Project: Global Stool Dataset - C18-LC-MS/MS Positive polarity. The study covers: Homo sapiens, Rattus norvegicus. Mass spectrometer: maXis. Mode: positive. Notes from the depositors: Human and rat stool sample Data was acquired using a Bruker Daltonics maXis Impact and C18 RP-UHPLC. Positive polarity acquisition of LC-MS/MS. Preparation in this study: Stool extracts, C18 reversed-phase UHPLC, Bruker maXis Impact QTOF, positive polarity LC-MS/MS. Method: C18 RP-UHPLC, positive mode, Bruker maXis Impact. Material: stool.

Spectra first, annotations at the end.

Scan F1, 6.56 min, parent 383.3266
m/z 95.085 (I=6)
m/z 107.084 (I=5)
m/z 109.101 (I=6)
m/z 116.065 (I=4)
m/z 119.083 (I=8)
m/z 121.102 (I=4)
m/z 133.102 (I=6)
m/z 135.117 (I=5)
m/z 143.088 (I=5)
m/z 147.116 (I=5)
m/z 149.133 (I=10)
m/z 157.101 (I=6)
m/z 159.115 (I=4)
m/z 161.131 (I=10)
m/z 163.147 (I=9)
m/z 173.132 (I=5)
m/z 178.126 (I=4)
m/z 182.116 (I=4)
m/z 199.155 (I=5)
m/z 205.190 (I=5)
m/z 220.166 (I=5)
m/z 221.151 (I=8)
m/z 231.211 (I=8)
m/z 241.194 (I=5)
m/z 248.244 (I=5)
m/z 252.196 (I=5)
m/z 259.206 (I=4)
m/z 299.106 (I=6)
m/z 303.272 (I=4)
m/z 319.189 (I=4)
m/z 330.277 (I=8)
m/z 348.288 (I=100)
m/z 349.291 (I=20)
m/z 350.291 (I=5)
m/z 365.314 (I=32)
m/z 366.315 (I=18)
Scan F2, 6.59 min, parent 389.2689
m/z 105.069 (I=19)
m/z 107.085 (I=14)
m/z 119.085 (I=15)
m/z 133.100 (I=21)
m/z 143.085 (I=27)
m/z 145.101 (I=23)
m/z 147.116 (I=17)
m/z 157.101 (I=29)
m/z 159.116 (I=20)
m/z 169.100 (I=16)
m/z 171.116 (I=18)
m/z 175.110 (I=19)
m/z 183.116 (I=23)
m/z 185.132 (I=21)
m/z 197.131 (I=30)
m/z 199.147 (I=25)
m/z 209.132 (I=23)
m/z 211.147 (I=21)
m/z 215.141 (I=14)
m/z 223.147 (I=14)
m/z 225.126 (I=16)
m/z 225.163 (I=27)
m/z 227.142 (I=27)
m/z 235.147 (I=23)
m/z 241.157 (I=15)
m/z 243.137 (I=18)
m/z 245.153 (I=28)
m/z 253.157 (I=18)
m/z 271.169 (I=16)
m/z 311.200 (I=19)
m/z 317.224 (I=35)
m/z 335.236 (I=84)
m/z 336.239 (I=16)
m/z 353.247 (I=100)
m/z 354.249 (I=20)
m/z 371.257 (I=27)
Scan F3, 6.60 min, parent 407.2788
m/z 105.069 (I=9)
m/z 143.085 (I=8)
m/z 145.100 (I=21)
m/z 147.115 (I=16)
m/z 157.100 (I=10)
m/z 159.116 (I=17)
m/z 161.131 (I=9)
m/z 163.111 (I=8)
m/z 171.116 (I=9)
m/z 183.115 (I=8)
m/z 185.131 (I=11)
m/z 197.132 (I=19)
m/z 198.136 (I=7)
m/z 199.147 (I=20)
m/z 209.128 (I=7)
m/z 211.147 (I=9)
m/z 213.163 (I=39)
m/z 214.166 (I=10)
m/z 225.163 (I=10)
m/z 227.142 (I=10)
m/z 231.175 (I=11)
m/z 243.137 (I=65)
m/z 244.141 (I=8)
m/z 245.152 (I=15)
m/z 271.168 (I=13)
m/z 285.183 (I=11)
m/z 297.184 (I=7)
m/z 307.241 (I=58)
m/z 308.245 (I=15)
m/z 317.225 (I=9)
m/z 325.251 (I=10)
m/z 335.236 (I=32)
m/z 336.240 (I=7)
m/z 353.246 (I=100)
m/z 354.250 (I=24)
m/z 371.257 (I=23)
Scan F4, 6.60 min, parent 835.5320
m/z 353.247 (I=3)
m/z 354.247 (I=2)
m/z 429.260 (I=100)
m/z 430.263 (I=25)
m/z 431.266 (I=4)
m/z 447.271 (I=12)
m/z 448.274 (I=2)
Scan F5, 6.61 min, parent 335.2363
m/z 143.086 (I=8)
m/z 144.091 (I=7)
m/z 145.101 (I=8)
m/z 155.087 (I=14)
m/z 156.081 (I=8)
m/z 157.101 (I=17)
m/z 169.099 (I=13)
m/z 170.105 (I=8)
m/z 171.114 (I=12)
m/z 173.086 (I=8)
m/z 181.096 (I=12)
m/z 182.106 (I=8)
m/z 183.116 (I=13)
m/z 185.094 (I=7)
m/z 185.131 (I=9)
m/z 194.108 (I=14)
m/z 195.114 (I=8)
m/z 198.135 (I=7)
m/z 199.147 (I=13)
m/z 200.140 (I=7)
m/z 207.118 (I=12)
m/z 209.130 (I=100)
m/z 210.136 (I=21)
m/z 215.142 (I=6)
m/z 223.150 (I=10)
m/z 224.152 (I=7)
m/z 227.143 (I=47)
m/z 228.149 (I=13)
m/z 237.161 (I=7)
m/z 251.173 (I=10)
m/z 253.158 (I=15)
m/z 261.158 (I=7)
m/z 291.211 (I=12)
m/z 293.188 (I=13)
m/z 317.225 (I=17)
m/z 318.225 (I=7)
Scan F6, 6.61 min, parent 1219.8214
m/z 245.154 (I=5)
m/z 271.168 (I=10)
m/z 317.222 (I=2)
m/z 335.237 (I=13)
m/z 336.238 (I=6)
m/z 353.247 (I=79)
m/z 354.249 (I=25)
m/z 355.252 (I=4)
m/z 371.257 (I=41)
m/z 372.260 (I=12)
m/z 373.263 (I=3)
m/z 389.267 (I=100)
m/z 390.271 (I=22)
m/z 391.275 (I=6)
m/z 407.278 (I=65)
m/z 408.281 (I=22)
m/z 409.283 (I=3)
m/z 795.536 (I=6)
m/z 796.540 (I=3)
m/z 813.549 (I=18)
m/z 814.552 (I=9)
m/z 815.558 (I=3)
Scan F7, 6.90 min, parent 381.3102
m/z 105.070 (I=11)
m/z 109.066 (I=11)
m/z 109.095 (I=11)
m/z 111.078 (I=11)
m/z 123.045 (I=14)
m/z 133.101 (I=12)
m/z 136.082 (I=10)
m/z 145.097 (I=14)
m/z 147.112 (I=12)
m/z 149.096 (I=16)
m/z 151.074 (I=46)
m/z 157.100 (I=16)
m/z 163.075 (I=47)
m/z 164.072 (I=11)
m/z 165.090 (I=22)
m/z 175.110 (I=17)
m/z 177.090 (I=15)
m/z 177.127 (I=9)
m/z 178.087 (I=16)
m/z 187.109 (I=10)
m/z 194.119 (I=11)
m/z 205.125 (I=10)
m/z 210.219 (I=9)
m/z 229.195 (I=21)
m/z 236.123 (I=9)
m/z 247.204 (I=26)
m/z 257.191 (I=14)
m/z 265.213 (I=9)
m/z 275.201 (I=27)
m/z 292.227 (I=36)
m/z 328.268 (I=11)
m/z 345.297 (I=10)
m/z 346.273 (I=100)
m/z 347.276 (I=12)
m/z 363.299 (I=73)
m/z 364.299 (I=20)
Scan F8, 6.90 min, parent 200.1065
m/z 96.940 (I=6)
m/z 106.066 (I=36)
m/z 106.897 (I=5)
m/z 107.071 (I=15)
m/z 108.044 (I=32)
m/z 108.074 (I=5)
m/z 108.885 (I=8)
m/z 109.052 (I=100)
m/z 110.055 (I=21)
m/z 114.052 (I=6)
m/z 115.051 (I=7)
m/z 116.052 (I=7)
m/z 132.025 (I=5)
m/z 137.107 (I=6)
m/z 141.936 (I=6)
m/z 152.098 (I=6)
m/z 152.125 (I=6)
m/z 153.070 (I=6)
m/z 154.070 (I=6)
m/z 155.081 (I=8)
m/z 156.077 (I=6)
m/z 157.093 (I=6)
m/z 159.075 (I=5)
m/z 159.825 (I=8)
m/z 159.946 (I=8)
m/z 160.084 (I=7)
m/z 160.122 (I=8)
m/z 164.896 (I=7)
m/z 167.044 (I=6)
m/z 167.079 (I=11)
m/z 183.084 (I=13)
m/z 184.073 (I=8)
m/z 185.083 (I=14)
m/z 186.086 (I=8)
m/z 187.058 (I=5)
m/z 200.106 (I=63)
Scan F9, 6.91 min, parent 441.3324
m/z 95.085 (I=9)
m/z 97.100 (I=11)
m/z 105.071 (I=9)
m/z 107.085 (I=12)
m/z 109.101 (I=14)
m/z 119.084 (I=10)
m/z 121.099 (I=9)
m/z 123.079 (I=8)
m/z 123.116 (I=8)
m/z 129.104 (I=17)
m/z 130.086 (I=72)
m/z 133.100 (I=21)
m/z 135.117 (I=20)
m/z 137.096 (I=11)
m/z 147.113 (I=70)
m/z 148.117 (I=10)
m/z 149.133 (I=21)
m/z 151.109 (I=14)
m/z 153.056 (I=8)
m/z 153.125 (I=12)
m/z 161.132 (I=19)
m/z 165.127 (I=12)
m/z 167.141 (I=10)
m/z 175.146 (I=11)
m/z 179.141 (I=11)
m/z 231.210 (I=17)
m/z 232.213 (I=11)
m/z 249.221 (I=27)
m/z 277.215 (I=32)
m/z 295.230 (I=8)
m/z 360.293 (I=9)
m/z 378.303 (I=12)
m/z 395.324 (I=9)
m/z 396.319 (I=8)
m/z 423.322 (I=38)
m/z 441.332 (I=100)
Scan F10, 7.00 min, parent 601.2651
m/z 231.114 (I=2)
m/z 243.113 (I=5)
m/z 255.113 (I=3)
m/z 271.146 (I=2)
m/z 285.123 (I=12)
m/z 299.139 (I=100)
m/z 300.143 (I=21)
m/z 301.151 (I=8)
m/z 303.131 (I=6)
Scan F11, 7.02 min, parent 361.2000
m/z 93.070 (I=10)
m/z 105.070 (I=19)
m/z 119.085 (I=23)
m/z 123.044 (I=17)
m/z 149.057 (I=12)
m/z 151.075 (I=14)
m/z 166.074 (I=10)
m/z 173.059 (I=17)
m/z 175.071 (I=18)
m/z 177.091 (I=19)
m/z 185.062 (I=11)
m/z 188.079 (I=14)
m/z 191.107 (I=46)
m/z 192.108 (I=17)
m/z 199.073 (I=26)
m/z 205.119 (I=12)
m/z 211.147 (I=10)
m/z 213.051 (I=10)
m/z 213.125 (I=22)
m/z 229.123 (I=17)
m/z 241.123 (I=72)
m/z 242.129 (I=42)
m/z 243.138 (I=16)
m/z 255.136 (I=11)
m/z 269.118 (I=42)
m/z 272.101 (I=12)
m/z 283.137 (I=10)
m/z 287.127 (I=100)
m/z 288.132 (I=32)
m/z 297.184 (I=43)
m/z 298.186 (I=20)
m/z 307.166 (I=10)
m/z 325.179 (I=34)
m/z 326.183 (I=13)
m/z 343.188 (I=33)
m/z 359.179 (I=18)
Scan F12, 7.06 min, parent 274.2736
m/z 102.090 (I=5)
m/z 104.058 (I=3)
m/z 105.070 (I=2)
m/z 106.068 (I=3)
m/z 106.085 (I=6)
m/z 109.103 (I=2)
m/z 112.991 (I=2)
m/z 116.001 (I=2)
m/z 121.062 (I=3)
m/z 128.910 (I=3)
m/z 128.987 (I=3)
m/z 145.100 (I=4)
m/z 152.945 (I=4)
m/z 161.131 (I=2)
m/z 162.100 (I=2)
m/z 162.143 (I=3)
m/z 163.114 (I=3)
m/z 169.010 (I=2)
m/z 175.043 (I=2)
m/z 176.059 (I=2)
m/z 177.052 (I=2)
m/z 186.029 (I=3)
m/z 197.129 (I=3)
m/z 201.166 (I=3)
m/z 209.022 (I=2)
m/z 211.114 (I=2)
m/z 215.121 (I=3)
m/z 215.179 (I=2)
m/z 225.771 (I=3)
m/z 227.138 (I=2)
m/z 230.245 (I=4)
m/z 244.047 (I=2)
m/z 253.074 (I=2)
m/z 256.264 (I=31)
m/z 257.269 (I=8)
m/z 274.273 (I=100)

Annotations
F1 (383.3266): Likely formula C22H42N2O3 ([M+H]+, ion C22H43N2O3+). (p = 0.80).
Assigned peaks: 95.085 C7H11+; 109.101 C8H13+; 121.102 C9H13+; 133.102 C10H13+; 135.117 C10H15+; 147.116 C11H15+; 149.133 C11H17+; 157.101 C12H13+; 161.131 C12H17+; 163.147 C12H19+; 173.132 C13H17+; 205.190 C10H25N2O2+; 252.196 C15H26NO2+; 330.277 C22H36NO+ (2 H2O + NH3 lost); 348.288 C22H38NO2+ (H2O + NH3 lost); 365.314 C22H41N2O2+ (H2O lost)
F2 (389.2689): Composition C24H37O4+; not identified further. Likely class: Steroids and steroid derivatives. Co-elutes with F6, which gives this ion as a fragment: possibly formed in the source.
Assigned peaks: 105.069 C8H9+; 107.085 C8H11+; 119.085 C9H11+; 133.100 C10H13+; 143.085 C11H11+; 145.101 C11H13+; 147.116 C11H15+; 157.101 C12H13+; 159.116 C12H15+; 169.100 C13H13+; 171.116 C13H15+; 175.110 C12H15O+; 183.116 C14H15+; 185.132 C14H17+; 197.131 C15H17+; 199.147 C15H19+; 209.132 C16H17+; 211.147 C16H19+; 215.141 C15H19O+; 225.163 C17H21+; 227.142 C16H19O+; 241.157 C17H21O+; 243.137 C16H19O2+; 245.153 C16H21O2+; 271.169 C18H23O2+; 311.200 C21H27O2+ (C3H10O2 lost); 317.224 C24H29+ (H8O4 lost); 335.236 C24H31O+ (3 H2O lost); 353.247 C24H33O2+ (2 H2O lost); 371.257 C24H35O3+ (H2O lost)
F3 (407.2788): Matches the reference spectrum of 3-alpha-7-beta-12-keto. Formula C24H38O5, ion [M+H]+, structure CC(CCC(=O)O)C1CCC2C3C(O)CC4CC(O)CCC4(C)C3CC(=O)C12C. Class: Steroids and steroid derivatives. May be an in-source fragment of F6.
Assigned peaks: 105.069 C8H9+; 143.085 C11H11+; 145.100 C11H13+; 147.115 C11H15+; 157.100 C12H13+; 159.116 C12H15+; 161.131 C12H17+; 163.111 C11H15O+; 171.116 C13H15+; 183.115 C14H15+; 185.131 C14H17+; 197.132 C15H17+; 199.147 C15H19+; 211.147 C16H19+; 213.163 C16H21+; 231.175 C16H23O+; 245.152 C16H21O2+; 307.241 C23H31+; 317.225 C24H29+ (H10O5 lost); 325.251 C23H33O+ (CH6O4 lost); 335.236 C24H31O+ (H8O4 lost); 353.246 C24H33O2+ (3 H2O lost); 371.257 C24H35O3+ (2 H2O lost)
F4 (835.5320): Composition C48H76NaO10+; not identified further. Likely class: Steroids and steroid derivatives.
F5 (335.2363): Composition C24H31O+; not identified further. May be an in-source fragment. (p = 0.90).
Assigned peaks: 143.086 C11H11+; 145.101 C11H13+; 157.101 C12H13+; 169.099 C13H13+; 183.116 C14H15+; 185.131 C14H17+; 194.108 C15H14+•; 199.147 C15H19+; 209.130 C16H17+; 215.142 C15H19O+; 227.143 C16H19O+; 253.158 C18H21O+ (C6H10 lost); 291.211 C22H27+ (C2H4O lost); 293.188 C21H25O+ (C3H6 lost); 317.225 C24H29+ (H2O lost)
F6 (1219.8214): No confident match or formula.
F7 (381.3102): Tentative composition C22H41N2O3+. (p = 0.55).
Assigned peaks: 105.070 C8H9+; 133.101 C10H13+; 145.097 C6H13N2O2+; 147.112 C6H15N2O2+; 149.096 C10H13O+; 151.074 C9H11O2+; 157.100 C12H13+; 163.075 C10H11O2+; 165.090 C10H13O2+; 175.110 C12H15O+; 177.090 C11H13O2+; 177.127 C12H17O+; 178.087 C10H12NO2+; 210.219 C14H28N+; 247.204 C17H27O+; 265.213 C17H29O2+; 292.227 C18H30NO2+ (C4H11NO lost); 346.273 C22H36NO2+ (H2O + NH3 lost); 363.299 C22H39N2O2+ (H2O lost)
F8 (200.1065): Likely formula C13H13NO ([M+H]+, ion C13H14NO+). Likely class: Benzene and substituted derivatives.
Candidates for C13H13NO [M+H]+, with the chance of each: 23% p-(p-Toluidino)phenol, Cc1ccc(Nc2ccc(O)cc2)cc1; 77% not listed
Assigned peaks: 108.044 C6H6NO+ (C7H8 lost); 109.052 C6H7NO+•; 153.070 C12H9+ (CH5NO lost); 185.083 C12H11NO+•; 200.106 C13H14NO+ precursor
F9 (441.3324): Likely formula C24H44N2O5 ([M+H]+, ion C24H45N2O5+).
Assigned peaks: 95.085 C7H11+; 97.100 C7H13+; 107.085 C8H11+; 109.101 C8H13+; 123.079 C8H11O+; 123.116 C9H15+; 130.086 C6H12NO2+; 133.100 C10H13+; 135.117 C10H15+; 137.096 C9H13O+; 147.113 C6H15N2O2+; 149.133 C11H17+; 153.056 C11H7N+•; 161.132 C12H17+; 165.127 C11H17O+; 167.141 C11H19O+; 179.141 C12H19O+; 231.210 C17H27+; 249.221 C17H29O+; 277.215 C18H29O2+; 295.230 C21H29N+•; 395.324 C23H43N2O3+ (CH2O2 lost); 423.322 C24H43N2O4+ (H2O lost); 441.332 C24H45N2O5+ precursor
F10 (601.2651): Composition C33H37N4O7+; not identified further. Likely class: Tetrapyrroles and derivatives.
Assigned peaks: 243.113 C14H15N2O2+; 285.123 C16H17N2O3+; 299.139 C17H19N2O3+; 303.131 C16H19N2O4+
F11 (361.2000): Likely formula C21H28O5 ([M+H]+, ion C21H29O5+). (p = 0.94).
Candidates for C21H28O5 [M+H]+, with the chance of each: 9% CCCC(O)Cc1cc(O)c2c(c1)OC(C)(C)C1CCC(C(=O)O)=CC21; 6% CCCCC(O)c1cc(O)c2c(c1)OC(C)(C)C1CCC(C(=O)O)=CC21; 4% C=C(C)C1CCC(C(=O)O)=CC1c1c(O)cc(CCC(O)CC)cc1O; 4% CCC(O)CCc1cc(O)c2c(c1)OC(C)(C)C1CCC(C(=O)O)=CC21 (in silico); 77% not listed
Assigned peaks: 93.070 C7H9+; 105.070 C8H9+; 119.085 C9H11+; 123.044 C7H7O2+; 151.075 C9H11O2+; 173.059 C11H9O2+; 177.091 C11H13O2+; 191.107 C12H15O2+; 211.147 C16H19+; 213.125 C15H17O+; 242.129 C16H18O2+•; 243.138 C16H19O2+; 255.136 C17H19O2+; 272.101 C16H16O4+•; 287.127 C17H19O4+ (C4H10O lost); 297.184 C20H25O2+ (CH2O2 + H2O lost); 307.166 C21H23O2+ (3 H2O lost); 325.179 C21H25O3+ (2 H2O lost); 343.188 C21H27O4+ (H2O lost)
F12 (274.2736): Composition C16H36NO2+; not identified further.
Candidates for C16H32O2 [M+NH4]+, with the chance of each: 26% Palmitic acid, CCCCCCCCCCCCCCCC(=O)O; 74% not listed
Assigned peaks: 102.090 C5H12NO+; 106.085 C4H12NO2+; 256.264 C16H34NO+ (H2O lost); 274.273 C16H36NO2+ precursor
